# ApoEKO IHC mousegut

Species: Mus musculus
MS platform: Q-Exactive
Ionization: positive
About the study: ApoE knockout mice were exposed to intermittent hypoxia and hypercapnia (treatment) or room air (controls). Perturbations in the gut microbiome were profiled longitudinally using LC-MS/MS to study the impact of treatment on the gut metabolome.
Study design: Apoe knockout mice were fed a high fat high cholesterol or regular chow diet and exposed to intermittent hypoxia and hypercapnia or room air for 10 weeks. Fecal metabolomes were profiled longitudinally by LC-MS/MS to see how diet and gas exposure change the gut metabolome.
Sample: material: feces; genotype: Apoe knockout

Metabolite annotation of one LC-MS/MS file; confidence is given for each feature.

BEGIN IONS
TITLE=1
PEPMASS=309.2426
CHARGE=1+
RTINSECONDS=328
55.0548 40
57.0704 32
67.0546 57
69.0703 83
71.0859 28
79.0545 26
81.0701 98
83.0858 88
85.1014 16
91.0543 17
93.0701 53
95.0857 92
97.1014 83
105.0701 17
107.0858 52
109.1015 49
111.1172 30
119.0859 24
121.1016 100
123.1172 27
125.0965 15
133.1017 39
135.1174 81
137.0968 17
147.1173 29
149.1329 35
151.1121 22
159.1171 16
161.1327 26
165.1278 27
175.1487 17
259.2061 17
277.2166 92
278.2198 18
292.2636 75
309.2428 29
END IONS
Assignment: The ion is C19H33O3+.
Fragment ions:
  55.0548 = C4H7+
  57.0704 = C4H9+
  67.0546 = C5H7+
  69.0703 = C5H9+
  71.0859 = C5H11+
  79.0545 = C6H7+
  81.0701 = C6H9+
  83.0858 = C6H11+
  85.1014 = C6H13+
  91.0543 = C7H7+
  93.0701 = C7H9+
  95.0857 = C7H11+
  97.1014 = C7H13+
  105.0701 = C8H9+
  107.0858 = C8H11+
  109.1015 = C8H13+
  111.1172 = C8H15+
  119.0859 = C9H11+
  121.1016 = C9H13+
  123.1172 = C9H15+
  125.0965 = C8H13O+
  133.1017 = C10H13+
  135.1174 = C10H15+
  137.0968 = C9H13O+
  147.1173 = C11H15+
  149.1329 = C11H17+
  151.1121 = C10H15O+
  159.1171 = C12H15+
  161.1327 = C12H17+
  165.1278 = C11H17O+
  175.1487 = C13H19+
  259.2061 = C18H27O+ (CH6O2 lost)
  277.2166 = C18H29O2+ (CH4O lost)
  309.2428 = precursor

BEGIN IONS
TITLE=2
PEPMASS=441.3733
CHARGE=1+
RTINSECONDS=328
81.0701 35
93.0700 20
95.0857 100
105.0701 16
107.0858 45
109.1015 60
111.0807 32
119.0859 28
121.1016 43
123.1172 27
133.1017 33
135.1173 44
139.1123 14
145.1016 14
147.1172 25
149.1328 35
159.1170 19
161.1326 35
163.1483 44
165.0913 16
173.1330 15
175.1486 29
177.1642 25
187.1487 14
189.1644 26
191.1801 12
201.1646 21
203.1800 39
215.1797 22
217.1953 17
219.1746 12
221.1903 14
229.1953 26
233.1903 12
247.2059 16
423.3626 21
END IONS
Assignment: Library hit: Soyaspongenol C; C30H48O2; [M+H]+; CC1(C)C=CC2(C)CCC3(C)C(=CCC4C5(C)CCC(O)C(C)(CO)C5CCC43C)C2C1.
Fragment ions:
  81.0701 = C6H9+
  93.0700 = C7H9+
  95.0857 = C7H11+
  105.0701 = C8H9+
  107.0858 = C8H11+
  109.1015 = C8H13+
  111.0807 = C7H11O+
  119.0859 = C9H11+
  121.1016 = C9H13+
  123.1172 = C9H15+
  133.1017 = C10H13+
  135.1173 = C10H15+
  145.1016 = C11H13+
  147.1172 = C11H15+
  149.1328 = C11H17+
  159.1170 = C12H15+
  161.1326 = C12H17+
  163.1483 = C12H19+
  173.1330 = C13H17+
  175.1486 = C13H19+
  177.1642 = C13H21+
  187.1487 = C14H19+
  189.1644 = C14H21+
  191.1801 = C14H23+
  201.1646 = C15H21+
  203.1800 = C15H23+
  215.1797 = C16H23+
  217.1953 = C16H25+
  219.1746 = C15H23O+
  221.1903 = C15H25O+
  229.1953 = C17H25+
  233.1903 = C16H25O+
  247.2059 = C17H27O+
  423.3626 = C30H47O+ (H2O lost)

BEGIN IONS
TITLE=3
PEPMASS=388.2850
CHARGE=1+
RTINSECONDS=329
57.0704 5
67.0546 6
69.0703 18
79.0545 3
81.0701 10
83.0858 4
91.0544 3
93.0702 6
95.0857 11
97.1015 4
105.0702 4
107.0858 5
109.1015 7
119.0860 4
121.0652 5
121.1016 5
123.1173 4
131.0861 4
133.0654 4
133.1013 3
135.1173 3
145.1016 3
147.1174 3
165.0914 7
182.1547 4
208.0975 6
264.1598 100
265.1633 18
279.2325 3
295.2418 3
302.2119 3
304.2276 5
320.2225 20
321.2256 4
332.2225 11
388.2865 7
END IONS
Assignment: Likely formula C24H37NO3 ([M+H]+, ion C24H38NO3+).
Fragment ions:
  57.0704 = C4H9+
  67.0546 = C5H7+
  69.0703 = C5H9+
  81.0701 = C6H9+
  83.0858 = C6H11+
  93.0702 = C7H9+
  95.0857 = C7H11+
  107.0858 = C8H11+
  109.1015 = C8H13+
  121.0652 = C8H9O+
  121.1016 = C9H13+
  123.1173 = C9H15+
  133.0654 = C9H9O+
  165.0914 = C10H13O2+
  208.0975 = C11H14NO3+
  264.1598 = C15H22NO3+
  304.2276 = C19H30NO2+ (C5H8O lost)
  320.2225 = C19H30NO3+ (C5H8 lost)
  332.2225 = C20H30NO3+ (C4H8 lost)
  388.2865 = precursor

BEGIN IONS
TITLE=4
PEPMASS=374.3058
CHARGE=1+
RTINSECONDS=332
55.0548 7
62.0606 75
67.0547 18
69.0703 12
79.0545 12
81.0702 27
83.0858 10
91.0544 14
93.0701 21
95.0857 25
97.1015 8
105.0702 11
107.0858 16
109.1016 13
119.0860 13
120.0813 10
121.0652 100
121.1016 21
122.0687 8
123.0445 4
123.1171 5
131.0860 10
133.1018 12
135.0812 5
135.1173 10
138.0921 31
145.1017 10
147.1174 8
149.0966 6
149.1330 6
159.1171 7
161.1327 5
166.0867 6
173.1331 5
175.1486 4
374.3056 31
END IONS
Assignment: NAE 22:5, C24H39NO2, [M+H]+; N-acylethanolamine by its class-specific fragments.
Fragment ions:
  55.0548 = C4H7+
  62.0606 = C2H8NO+
  67.0547 = C5H7+
  69.0703 = C5H9+
  79.0545 = C6H7+
  81.0702 = C6H9+
  83.0858 = C6H11+
  91.0544 = C7H7+
  93.0701 = C7H9+
  95.0857 = C7H11+
  97.1015 = C7H13+
  105.0702 = C8H9+
  107.0858 = C8H11+
  109.1016 = C8H13+
  119.0860 = C9H11+
  120.0813 = C8H10N+
  121.0652 = C8H9O+
  121.1016 = C9H13+
  123.0445 = C7H7O2+
  123.1171 = C9H15+
  131.0860 = C10H11+
  133.1018 = C10H13+
  135.0812 = C9H11O+
  135.1173 = C10H15+
  138.0921 = C8H12NO+
  145.1017 = C11H13+
  147.1174 = C11H15+
  149.0966 = C10H13O+
  149.1330 = C11H17+
  159.1171 = C12H15+
  161.1327 = C12H17+
  166.0867 = C9H12NO2+
  173.1331 = C13H17+
  175.1486 = C13H19+
  374.3056 = precursor

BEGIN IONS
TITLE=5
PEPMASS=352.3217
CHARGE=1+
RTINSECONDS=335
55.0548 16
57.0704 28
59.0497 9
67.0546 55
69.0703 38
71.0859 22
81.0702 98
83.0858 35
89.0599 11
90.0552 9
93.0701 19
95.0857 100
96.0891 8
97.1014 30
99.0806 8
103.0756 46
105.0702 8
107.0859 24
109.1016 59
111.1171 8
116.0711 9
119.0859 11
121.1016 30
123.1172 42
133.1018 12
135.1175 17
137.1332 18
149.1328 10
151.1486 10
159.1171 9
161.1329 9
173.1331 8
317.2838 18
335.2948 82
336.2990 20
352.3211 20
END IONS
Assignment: The ion is C22H42NO2+. Class: Fatty Acyls.
Fragment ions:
  55.0548 = C4H7+
  57.0704 = C4H9+
  59.0497 = C3H7O+
  67.0546 = C5H7+
  69.0703 = C5H9+
  71.0859 = C5H11+
  81.0702 = C6H9+
  83.0858 = C6H11+
  93.0701 = C7H9+
  95.0857 = C7H11+
  97.1014 = C7H13+
  99.0806 = C6H11O+
  103.0756 = C5H11O2+
  105.0702 = C8H9+
  107.0859 = C8H11+
  109.1016 = C8H13+
  111.1171 = C8H15+
  119.0859 = C9H11+
  121.1016 = C9H13+
  123.1172 = C9H15+
  133.1018 = C10H13+
  135.1175 = C10H15+
  137.1332 = C10H17+
  149.1328 = C11H17+
  151.1486 = C11H19+
  159.1171 = C12H15+
  161.1329 = C12H17+
  173.1331 = C13H17+
  317.2838 = C22H37O+ (H2O + NH3 lost)
  335.2948 = C22H39O2+ (NH3 lost)
  352.3211 = precursor

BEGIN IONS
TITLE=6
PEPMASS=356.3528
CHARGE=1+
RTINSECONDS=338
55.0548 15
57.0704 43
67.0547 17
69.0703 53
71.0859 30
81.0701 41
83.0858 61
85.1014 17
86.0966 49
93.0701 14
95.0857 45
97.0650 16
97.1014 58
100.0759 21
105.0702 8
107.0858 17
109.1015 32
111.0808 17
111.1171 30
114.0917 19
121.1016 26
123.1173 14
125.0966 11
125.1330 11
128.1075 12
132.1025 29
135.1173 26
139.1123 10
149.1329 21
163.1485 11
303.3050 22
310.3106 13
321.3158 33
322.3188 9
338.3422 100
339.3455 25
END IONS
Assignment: Likely formula C22H45NO2 ([M+H]+, ion C22H46NO2+).
Fragment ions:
  55.0548 = C4H7+
  57.0704 = C4H9+
  67.0547 = C5H7+
  69.0703 = C5H9+
  71.0859 = C5H11+
  81.0701 = C6H9+
  83.0858 = C6H11+
  85.1014 = C6H13+
  86.0966 = C5H12N+
  93.0701 = C7H9+
  95.0857 = C7H11+
  97.0650 = C6H9O+
  97.1014 = C7H13+
  100.0759 = C5H10NO+
  105.0702 = C8H9+
  107.0858 = C8H11+
  109.1015 = C8H13+
  111.0808 = C7H11O+
  111.1171 = C8H15+
  114.0917 = C6H12NO+
  121.1016 = C9H13+
  123.1173 = C9H15+
  125.0966 = C8H13O+
  125.1330 = C9H17+
  128.1075 = C7H14NO+
  132.1025 = C6H14NO2+
  135.1173 = C10H15+
  139.1123 = C9H15O+
  149.1329 = C11H17+
  163.1485 = C12H19+
  303.3050 = C22H39+ (2 H2O + NH3 lost)
  310.3106 = C20H40NO+ (C2H6O lost)
  321.3158 = C22H41O+ (H2O + NH3 lost)
  338.3422 = C22H44NO+ (H2O lost)

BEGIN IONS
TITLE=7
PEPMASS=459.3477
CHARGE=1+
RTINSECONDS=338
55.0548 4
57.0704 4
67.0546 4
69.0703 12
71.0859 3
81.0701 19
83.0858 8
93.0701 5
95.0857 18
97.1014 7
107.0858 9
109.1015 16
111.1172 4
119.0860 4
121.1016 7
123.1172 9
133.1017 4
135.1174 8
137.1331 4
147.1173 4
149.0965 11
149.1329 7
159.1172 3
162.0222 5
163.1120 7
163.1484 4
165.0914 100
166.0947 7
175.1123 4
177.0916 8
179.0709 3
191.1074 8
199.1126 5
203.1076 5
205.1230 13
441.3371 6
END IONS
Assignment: Likely formula C29H46O4 ([M+H]+, ion C29H47O4+). Class: Prenol lipids.
Fragment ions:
  57.0704 = C4H9+
  69.0703 = C5H9+
  81.0701 = C6H9+
  83.0858 = C6H11+
  93.0701 = C7H9+
  95.0857 = C7H11+
  97.1014 = C7H13+
  107.0858 = C8H11+
  109.1015 = C8H13+
  119.0860 = C9H11+
  121.1016 = C9H13+
  123.1172 = C9H15+
  133.1017 = C10H13+
  135.1174 = C10H15+
  149.0965 = C10H13O+
  149.1329 = C11H17+
  163.1120 = C11H15O+
  165.0914 = C10H13O2+
  175.1123 = C12H15O+
  177.0916 = C11H13O2+
  191.1074 = C12H15O2+
  199.1126 = C14H15O+
  203.1076 = C13H15O2+
  205.1230 = C13H17O2+
  441.3371 = C29H45O3+ (H2O lost)
Candidates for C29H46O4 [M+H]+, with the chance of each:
  0.09 CC(=CCCC(C)CCCC(C)CCCC1(C)CCc2c(C)c(O)c(C)c(C)c2O1)C(=O)O (in silico)
  0.07 Cc1c(C)c2c(c(C=O)c1O)CCC(C)(C(=O)CCC(C)CCCC(C)CCCC(C)C)O2
  0.04 Cc1c(C)c2c(c(C)c1OCCCCC(=O)O)CCC(C)(C=CCC(C)CCCC(C)C)O2
  0.80 not listed

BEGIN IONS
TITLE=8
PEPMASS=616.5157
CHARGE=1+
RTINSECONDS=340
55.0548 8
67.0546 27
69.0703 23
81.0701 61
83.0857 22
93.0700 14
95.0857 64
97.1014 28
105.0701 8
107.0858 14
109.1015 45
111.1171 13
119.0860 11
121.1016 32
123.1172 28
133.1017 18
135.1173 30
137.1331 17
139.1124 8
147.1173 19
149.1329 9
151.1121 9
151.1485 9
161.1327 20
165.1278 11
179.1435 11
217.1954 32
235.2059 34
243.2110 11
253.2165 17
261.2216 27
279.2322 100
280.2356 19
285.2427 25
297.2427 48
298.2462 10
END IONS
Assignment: The ion is C35H70NO7+. Class: Fatty Acyls.
Fragment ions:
  55.0548 = C4H7+
  67.0546 = C5H7+
  69.0703 = C5H9+
  81.0701 = C6H9+
  83.0857 = C6H11+
  93.0700 = C7H9+
  95.0857 = C7H11+
  97.1014 = C7H13+
  105.0701 = C8H9+
  107.0858 = C8H11+
  109.1015 = C8H13+
  111.1171 = C8H15+
  119.0860 = C9H11+
  121.1016 = C9H13+
  123.1172 = C9H15+
  133.1017 = C10H13+
  135.1173 = C10H15+
  137.1331 = C10H17+
  139.1124 = C9H15O+
  147.1173 = C11H15+
  149.1329 = C11H17+
  151.1121 = C10H15O+
  151.1485 = C11H19+
  161.1327 = C12H17+
  165.1278 = C11H17O+
  179.1435 = C12H19O+
  217.1954 = C16H25+
  235.2059 = C16H27O+
  243.2110 = C18H27+
  253.2165 = C16H29O2+
  261.2216 = C18H29O+
  279.2322 = C18H31O2+
  285.2427 = C17H33O3+
  297.2427 = C18H33O3+

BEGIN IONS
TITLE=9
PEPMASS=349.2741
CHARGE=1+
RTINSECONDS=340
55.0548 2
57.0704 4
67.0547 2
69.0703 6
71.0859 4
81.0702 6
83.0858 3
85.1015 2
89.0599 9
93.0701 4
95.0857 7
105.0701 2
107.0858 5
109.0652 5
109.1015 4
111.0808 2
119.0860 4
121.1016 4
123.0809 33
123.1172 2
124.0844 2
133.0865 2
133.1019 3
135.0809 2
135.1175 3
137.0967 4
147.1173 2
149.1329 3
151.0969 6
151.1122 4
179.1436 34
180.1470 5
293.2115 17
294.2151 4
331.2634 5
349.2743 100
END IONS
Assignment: The ion is C22H37O3+.
Fragment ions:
  55.0548 = C4H7+
  57.0704 = C4H9+
  67.0547 = C5H7+
  69.0703 = C5H9+
  71.0859 = C5H11+
  81.0702 = C6H9+
  83.0858 = C6H11+
  85.1015 = C6H13+
  93.0701 = C7H9+
  95.0857 = C7H11+
  105.0701 = C8H9+
  107.0858 = C8H11+
  109.0652 = C7H9O+
  109.1015 = C8H13+
  111.0808 = C7H11O+
  119.0860 = C9H11+
  121.1016 = C9H13+
  123.0809 = C8H11O+
  123.1172 = C9H15+
  133.1019 = C10H13+
  135.0809 = C9H11O+
  135.1175 = C10H15+
  137.0967 = C9H13O+
  147.1173 = C11H15+
  149.1329 = C11H17+
  151.1122 = C10H15O+
  179.1436 = C12H19O+
  293.2115 = C18H29O3+ (C4H8 lost)
  331.2634 = C22H35O2+ (H2O lost)
  349.2743 = precursor

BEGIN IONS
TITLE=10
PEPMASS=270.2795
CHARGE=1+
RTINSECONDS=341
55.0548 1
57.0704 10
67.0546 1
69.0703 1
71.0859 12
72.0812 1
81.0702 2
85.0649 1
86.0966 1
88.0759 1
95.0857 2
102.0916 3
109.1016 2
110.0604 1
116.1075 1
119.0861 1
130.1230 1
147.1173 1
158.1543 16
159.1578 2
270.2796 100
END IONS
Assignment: Likely formula C17H35NO ([M+H]+, ion C17H36NO+).
Fragment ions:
  57.0704 = C4H9+
  69.0703 = C5H9+
  71.0859 = C5H11+
  72.0812 = C4H10N+
  81.0702 = C6H9+
  85.0649 = C5H9O+
  86.0966 = C5H12N+
  88.0759 = C4H10NO+
  95.0857 = C7H11+
  102.0916 = C5H12NO+
  109.1016 = C8H13+
  116.1075 = C6H14NO+
  158.1543 = C9H20NO+
  270.2796 = precursor
Candidates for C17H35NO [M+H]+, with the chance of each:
  0.28 N,N-bis(2-ethylhexyl)formamide, CCCCC(CC)CN(C=O)CC(CC)CCCC
  0.06 N,N-dioctylformamide, CCCCCCCCN(C=O)CCCCCCCC
  0.04 N-octylnonanamide, CCCCCCCCNC(=O)CCCCCCCC
  0.62 not listed

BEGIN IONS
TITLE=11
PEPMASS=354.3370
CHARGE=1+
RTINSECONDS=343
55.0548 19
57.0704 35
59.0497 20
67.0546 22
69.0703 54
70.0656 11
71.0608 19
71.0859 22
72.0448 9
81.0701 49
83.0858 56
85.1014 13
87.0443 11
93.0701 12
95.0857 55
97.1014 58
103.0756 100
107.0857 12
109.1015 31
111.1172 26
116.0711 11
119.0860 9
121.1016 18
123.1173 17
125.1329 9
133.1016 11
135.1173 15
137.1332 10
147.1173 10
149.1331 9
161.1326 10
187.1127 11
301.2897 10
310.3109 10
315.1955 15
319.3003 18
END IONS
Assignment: The ion is C22H44NO2+.
Fragment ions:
  55.0548 = C4H7+
  57.0704 = C4H9+
  59.0497 = C3H7O+
  67.0546 = C5H7+
  69.0703 = C5H9+
  71.0859 = C5H11+
  81.0701 = C6H9+
  83.0858 = C6H11+
  85.1014 = C6H13+
  87.0443 = C4H7O2+
  93.0701 = C7H9+
  95.0857 = C7H11+
  97.1014 = C7H13+
  103.0756 = C5H11O2+
  107.0857 = C8H11+
  109.1015 = C8H13+
  111.1172 = C8H15+
  119.0860 = C9H11+
  121.1016 = C9H13+
  123.1173 = C9H15+
  125.1329 = C9H17+
  133.1016 = C10H13+
  135.1173 = C10H15+
  137.1332 = C10H17+
  147.1173 = C11H15+
  149.1331 = C11H17+
  161.1326 = C12H17+
  301.2897 = C22H37+ (2 H2O + NH3 lost)
  310.3109 = C20H40NO+ (C2H4O lost)
  319.3003 = C22H39O+ (H2O + NH3 lost)

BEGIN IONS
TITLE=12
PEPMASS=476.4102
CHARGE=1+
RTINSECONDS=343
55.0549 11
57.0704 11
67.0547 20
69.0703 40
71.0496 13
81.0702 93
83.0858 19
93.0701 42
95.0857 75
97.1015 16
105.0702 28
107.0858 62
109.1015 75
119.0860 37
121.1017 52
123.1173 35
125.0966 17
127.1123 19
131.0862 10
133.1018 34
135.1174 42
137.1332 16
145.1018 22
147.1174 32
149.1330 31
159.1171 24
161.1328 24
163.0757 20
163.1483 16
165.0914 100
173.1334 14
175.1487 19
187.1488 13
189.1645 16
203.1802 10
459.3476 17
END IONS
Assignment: Likely formula C30H50O3 ([M+NH4]+, ion C30H54NO3+). Class: Prenol lipids.
Fragment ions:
  55.0549 = C4H7+
  57.0704 = C4H9+
  67.0547 = C5H7+
  69.0703 = C5H9+
  71.0496 = C4H7O+
  81.0702 = C6H9+
  83.0858 = C6H11+
  93.0701 = C7H9+
  95.0857 = C7H11+
  97.1015 = C7H13+
  105.0702 = C8H9+
  107.0858 = C8H11+
  109.1015 = C8H13+
  119.0860 = C9H11+
  121.1017 = C9H13+
  123.1173 = C9H15+
  125.0966 = C8H13O+
  127.1123 = C8H15O+
  131.0862 = C10H11+
  133.1018 = C10H13+
  135.1174 = C10H15+
  137.1332 = C10H17+
  145.1018 = C11H13+
  147.1174 = C11H15+
  149.1330 = C11H17+
  159.1171 = C12H15+
  161.1328 = C12H17+
  163.0757 = C10H11O2+
  163.1483 = C12H19+
  165.0914 = C10H13O2+
  173.1334 = C13H17+
  175.1487 = C13H19+
  187.1488 = C14H19+
  189.1645 = C14H21+
  203.1802 = C15H23+

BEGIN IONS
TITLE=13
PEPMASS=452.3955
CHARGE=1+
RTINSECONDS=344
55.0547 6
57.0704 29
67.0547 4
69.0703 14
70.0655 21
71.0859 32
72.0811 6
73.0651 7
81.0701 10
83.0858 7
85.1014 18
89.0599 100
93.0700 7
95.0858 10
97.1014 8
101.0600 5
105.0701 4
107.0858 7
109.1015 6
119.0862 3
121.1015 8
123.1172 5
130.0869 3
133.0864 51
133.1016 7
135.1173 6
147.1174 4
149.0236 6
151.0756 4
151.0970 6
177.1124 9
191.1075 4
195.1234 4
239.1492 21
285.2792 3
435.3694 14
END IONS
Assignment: The ion is C24H54NO6+.
Fragment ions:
  55.0547 = C4H7+
  57.0704 = C4H9+
  67.0547 = C5H7+
  69.0703 = C5H9+
  71.0859 = C5H11+
  73.0651 = C4H9O+
  81.0701 = C6H9+
  83.0858 = C6H11+
  85.1014 = C6H13+
  93.0700 = C7H9+
  95.0858 = C7H11+
  97.1014 = C7H13+
  101.0600 = C5H9O2+
  105.0701 = C8H9+
  107.0858 = C8H11+
  109.1015 = C8H13+
  121.1015 = C9H13+
  123.1172 = C9H15+
  133.1016 = C10H13+
  135.1173 = C10H15+
  147.1174 = C11H15+
  151.0756 = C9H11O2+
  151.0970 = C6H15O4+
  195.1234 = C8H19O5+
  239.1492 = C10H23O6+
  435.3694 = C24H51O6+ (NH3 lost)

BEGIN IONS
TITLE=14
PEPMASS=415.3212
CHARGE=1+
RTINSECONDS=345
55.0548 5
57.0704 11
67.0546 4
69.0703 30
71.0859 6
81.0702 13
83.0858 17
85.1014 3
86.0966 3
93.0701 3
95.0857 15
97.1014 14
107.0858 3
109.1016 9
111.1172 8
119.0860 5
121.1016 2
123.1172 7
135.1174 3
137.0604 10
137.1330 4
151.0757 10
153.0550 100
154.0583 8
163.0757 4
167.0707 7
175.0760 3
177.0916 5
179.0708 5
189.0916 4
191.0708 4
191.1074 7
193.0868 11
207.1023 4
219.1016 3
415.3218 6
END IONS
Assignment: The ion is C27H43O3+.
Fragment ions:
  55.0548 = C4H7+
  57.0704 = C4H9+
  67.0546 = C5H7+
  69.0703 = C5H9+
  71.0859 = C5H11+
  81.0702 = C6H9+
  83.0858 = C6H11+
  95.0857 = C7H11+
  97.1014 = C7H13+
  109.1016 = C8H13+
  111.1172 = C8H15+
  119.0860 = C9H11+
  123.1172 = C9H15+
  137.0604 = C8H9O2+
  137.1330 = C10H17+
  151.0757 = C9H11O2+
  153.0550 = C8H9O3+
  167.0707 = C9H11O3+
  177.0916 = C11H13O2+
  179.0708 = C10H11O3+
  191.1074 = C12H15O2+
  193.0868 = C11H13O3+
  415.3218 = precursor

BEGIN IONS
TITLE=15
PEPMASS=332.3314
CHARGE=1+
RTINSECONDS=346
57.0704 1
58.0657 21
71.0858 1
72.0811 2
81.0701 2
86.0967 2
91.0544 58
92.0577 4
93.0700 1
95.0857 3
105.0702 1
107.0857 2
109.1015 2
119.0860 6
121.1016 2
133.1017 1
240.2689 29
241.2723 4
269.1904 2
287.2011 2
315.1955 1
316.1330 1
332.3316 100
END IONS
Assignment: [M]+ of C23H42N: Benzyl-dimethyl-tetradecylammonium, CCCCCCCCCCCCCC[N+](C)(C)Cc1ccccc1, or an isomer much like it.
Fragment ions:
  58.0657 = C3H8N+
  81.0701 = C6H9+
  91.0544 = C7H7+
  95.0857 = C7H11+
  119.0860 = C9H11+
  240.2689 = C16H34N+ (C7H8 lost)
  332.3316 = precursor
Candidates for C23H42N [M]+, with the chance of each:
  0.94 Benzyl-dimethyl-tetradecylammonium, CCCCCCCCCCCCCC[N+](C)(C)Cc1ccccc1
  0.06 not listed

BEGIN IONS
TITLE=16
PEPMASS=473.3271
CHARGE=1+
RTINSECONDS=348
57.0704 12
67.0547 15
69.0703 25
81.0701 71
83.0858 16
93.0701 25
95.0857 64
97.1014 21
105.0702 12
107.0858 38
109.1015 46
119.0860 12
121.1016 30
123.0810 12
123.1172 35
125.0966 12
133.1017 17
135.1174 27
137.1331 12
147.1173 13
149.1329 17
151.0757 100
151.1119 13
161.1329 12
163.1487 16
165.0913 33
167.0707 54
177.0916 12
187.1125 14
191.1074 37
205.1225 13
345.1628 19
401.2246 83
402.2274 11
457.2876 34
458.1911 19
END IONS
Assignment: The ion is C29H45O5+.
Fragment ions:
  57.0704 = C4H9+
  67.0547 = C5H7+
  69.0703 = C5H9+
  81.0701 = C6H9+
  83.0858 = C6H11+
  93.0701 = C7H9+
  95.0857 = C7H11+
  97.1014 = C7H13+
  105.0702 = C8H9+
  107.0858 = C8H11+
  109.1015 = C8H13+
  119.0860 = C9H11+
  121.1016 = C9H13+
  123.0810 = C8H11O+
  123.1172 = C9H15+
  125.0966 = C8H13O+
  133.1017 = C10H13+
  135.1174 = C10H15+
  137.1331 = C10H17+
  147.1173 = C11H15+
  149.1329 = C11H17+
  151.0757 = C9H11O2+
  151.1119 = C10H15O+
  161.1329 = C12H17+
  163.1487 = C12H19+
  165.0913 = C10H13O2+
  167.0707 = C9H11O3+
  177.0916 = C11H13O2+
  187.1125 = C13H15O+
  191.1074 = C12H15O2+
  205.1225 = C13H17O2+

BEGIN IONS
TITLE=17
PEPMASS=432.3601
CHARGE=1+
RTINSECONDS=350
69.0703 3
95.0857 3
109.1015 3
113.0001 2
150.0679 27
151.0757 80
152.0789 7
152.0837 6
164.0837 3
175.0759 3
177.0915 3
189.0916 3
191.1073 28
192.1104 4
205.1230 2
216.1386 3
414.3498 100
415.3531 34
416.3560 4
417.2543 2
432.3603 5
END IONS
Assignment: Not annotated.

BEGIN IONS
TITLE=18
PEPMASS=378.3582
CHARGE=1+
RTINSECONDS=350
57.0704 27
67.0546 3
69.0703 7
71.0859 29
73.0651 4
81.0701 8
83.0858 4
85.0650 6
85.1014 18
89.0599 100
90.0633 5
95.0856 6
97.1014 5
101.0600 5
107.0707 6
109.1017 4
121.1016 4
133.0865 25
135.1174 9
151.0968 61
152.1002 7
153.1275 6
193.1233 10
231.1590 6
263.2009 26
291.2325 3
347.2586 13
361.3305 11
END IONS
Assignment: Likely formula C21H44O4 ([M+NH4]+, ion C21H48NO4+). Class: Organooxygen compounds.
Fragment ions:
  57.0704 = C4H9+
  69.0703 = C5H9+
  71.0859 = C5H11+
  81.0701 = C6H9+
  83.0858 = C6H11+
  85.0650 = C5H9O+
  85.1014 = C6H13+
  95.0856 = C7H11+
  97.1014 = C7H13+
  101.0600 = C5H9O2+
  107.0707 = C4H11O3+
  135.1174 = C10H15+
  151.0968 = C6H15O4+
  153.1275 = C10H17O+
  361.3305 = C21H45O4+ (NH3 lost)
Candidates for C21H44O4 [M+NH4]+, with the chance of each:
  0.48 2-[2-(2-pentadecoxyethoxy)ethoxy]ethanol, CCCCCCCCCCCCCCCOCCOCCOCCO
  0.52 not listed
